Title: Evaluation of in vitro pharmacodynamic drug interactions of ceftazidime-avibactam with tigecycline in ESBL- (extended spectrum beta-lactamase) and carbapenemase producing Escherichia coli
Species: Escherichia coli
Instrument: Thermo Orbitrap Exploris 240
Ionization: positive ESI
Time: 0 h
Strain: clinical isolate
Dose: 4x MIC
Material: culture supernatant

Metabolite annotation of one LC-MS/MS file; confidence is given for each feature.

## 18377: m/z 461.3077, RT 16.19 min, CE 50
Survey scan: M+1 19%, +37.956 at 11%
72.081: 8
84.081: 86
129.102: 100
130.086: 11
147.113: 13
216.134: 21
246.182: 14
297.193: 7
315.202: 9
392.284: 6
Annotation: Ion C20H41N6O6+, likely [M+H]+ of C20H40N6O6; structure open. Likely class: Polypeptides.
Structure candidates for C20H40N6O6 [M+H]+, most likely first: CC(C)C(NC(=O)C(CCCCN)NC(=O)C(N)CO)C(=O)NC(CCCCN)C(=O)O (in silico) 0.19; none of these 0.81
Assigned peaks: m/z 72.081 C4H10N+; m/z 84.081 C5H10N+; m/z 129.102 C6H13N2O+; m/z 130.086 C6H12NO2+; m/z 147.113 C6H15N2O2+; m/z 216.134 C9H18N3O3+; m/z 315.202 C14H27N4O4+

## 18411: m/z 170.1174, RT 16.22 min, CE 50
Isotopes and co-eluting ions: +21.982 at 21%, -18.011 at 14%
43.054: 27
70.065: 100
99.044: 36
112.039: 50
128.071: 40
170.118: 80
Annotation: Composition C9H16NO2+; not identified further.
Assigned peaks: m/z 43.054 C3H7+; m/z 70.065 C4H8N+; m/z 99.044 C5H7O2+; m/z 112.039 C5H6NO2+; m/z 128.071 C6H10NO2+; m/z 170.118 precursor

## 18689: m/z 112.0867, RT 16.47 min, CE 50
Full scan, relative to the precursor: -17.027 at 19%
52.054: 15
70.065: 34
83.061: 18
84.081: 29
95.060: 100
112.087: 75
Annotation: Composition C5H10N3+; not identified further. Possibly formed in the source.
Assigned peaks: m/z 70.065 C4H8N+; m/z 83.061 C4H7N2+; m/z 95.060 C5H7N2+; m/z 112.087 precursor

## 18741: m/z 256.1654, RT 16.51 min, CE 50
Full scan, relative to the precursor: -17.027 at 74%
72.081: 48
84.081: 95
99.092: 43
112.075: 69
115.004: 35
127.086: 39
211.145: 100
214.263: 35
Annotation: Composition C12H22N3O3+; not identified further. Likely class: Carboxylic acids and derivatives.
Assigned peaks: m/z 72.081 C4H10N+; m/z 84.081 C5H10N+; m/z 99.092 C5H11N2+; m/z 112.075 C6H10NO+; m/z 127.086 C6H11N2O+; m/z 211.145 C11H19N2O2+

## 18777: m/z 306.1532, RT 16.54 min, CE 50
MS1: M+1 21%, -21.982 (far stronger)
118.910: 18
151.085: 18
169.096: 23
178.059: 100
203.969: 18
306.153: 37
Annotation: Ion C12H21N5NaO3+, likely [M+Na]+ of C12H21N5O3; structure open. Likely class: Carboxylic acids and derivatives. This ion alone may not settle the call.
Assigned peaks: m/z 151.085 C6H12N2NaO+; m/z 169.096 C8H13N2O2+; m/z 178.059 C6H9N3NaO2+; m/z 306.153 precursor
